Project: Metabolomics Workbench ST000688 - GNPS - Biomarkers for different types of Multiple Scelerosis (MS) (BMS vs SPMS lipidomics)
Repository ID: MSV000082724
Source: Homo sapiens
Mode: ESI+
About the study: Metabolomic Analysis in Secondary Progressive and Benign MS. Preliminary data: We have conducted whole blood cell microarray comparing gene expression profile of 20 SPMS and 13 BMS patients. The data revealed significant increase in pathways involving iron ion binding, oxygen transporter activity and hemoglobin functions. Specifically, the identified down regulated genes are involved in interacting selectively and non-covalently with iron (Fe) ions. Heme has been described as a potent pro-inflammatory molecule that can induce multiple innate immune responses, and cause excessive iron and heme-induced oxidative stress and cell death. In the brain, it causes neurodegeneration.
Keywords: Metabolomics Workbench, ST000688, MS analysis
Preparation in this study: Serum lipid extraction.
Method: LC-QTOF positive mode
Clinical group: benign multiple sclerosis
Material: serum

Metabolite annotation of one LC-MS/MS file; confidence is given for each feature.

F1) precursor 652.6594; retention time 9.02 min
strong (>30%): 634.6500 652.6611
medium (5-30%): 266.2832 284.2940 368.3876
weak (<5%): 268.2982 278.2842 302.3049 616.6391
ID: Lipid Cer 42:0;O2 (C42H85NO3, [M+H]+), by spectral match. Belongs to ceramide.
Annotated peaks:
652.6611 = C42H86NO3+ (precursor)
634.6500 = C42H84NO2+ (loss of H2O)
616.6391 = C42H82NO+ (loss of 2 H2O)
368.3876 = C24H50NO+
302.3049 = C18H40NO2+
284.2940 = C18H38NO+
268.2982 = C18H38N+
266.2832 = C18H36N+

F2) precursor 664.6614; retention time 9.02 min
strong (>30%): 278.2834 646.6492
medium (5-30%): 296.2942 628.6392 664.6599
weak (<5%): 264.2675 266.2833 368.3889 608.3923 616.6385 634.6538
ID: Ion formula C43H86NO3+; adduct and structure open. Likely class: Sphingolipids. Estimated probability 1.00.
Annotated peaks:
664.6599 = C43H86NO3+ (precursor)
646.6492 = C43H84NO2+ (loss of H2O)
628.6392 = C43H82NO+ (loss of 2 H2O)
296.2942 = C19H38NO+
278.2834 = C19H36N+

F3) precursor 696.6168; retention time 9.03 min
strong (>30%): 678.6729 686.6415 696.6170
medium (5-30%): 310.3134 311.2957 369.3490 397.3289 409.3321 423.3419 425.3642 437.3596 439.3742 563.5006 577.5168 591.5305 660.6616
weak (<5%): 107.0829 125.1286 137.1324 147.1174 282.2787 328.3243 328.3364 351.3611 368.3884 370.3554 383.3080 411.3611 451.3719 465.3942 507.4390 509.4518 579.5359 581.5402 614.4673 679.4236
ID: Level 3: TG 39:1 | C42H78O6 | [M+NH4]+.
Annotated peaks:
696.6170 = C42H82NO6+ (precursor)
591.5305 = C38H71O4+
577.5168 = C37H69O4+
563.5006 = C36H67O4+
439.3742 = C27H51O4+
437.3596 = C27H49O4+
425.3642 = C26H49O4+
423.3419 = C26H47O4+
409.3321 = C25H45O4+
397.3289 = C24H45O4+
369.3490 = C27H45+
311.2957 = C20H39O2+

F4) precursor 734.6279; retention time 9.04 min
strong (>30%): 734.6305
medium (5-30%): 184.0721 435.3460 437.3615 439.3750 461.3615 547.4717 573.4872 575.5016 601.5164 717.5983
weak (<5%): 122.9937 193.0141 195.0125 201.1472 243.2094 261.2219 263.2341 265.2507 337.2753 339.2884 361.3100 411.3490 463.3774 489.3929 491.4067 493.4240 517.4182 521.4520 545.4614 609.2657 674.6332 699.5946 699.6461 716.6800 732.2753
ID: Lipid: TG 42:3 (C45H80O6, [M+NH4]+).
Annotated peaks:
734.6305 = C45H84NO6+ (precursor)
717.5983 = C45H81O6+ (loss of NH3)
699.5946 = C45H79O5+ (loss of H2O + NH3)
601.5164 = C39H69O4+
575.5016 = C37H67O4+
573.4872 = C37H65O4+
547.4717 = C35H63O4+
493.4240 = C31H57O4+
491.4067 = C31H55O4+
489.3929 = C31H53O4+
463.3774 = C29H51O4+
461.3615 = C29H49O4+
439.3750 = C27H51O4+
437.3615 = C27H49O4+
435.3460 = C27H47O4+
411.3490 = C25H47O4+
361.3100 = C24H41O2+
339.2884 = C21H39O3+
261.2219 = C18H29O+
193.0141 = C9H5O5+

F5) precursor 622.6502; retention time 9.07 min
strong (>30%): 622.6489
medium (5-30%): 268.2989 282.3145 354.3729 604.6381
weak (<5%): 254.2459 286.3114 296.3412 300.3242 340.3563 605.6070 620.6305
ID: Likely formula C41H83NO2 ([M+H]+, ion C41H84NO2+). Estimated probability 0.98.
Ranked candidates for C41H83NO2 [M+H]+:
CCCCCCCCCCCCCCCCCCCCCCC(=O)NC(C)C(O)CCCCCCCCCCCCCCC (in silico): 11%
not listed: 89%
Annotated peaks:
622.6489 = C41H84NO2+ (precursor)
604.6381 = C41H82NO+ (loss of H2O)
354.3729 = C23H48NO+
340.3563 = C22H46NO+
300.3242 = C19H42NO+
286.3114 = C18H40NO+
282.3145 = C19H40N+
268.2989 = C18H38N+
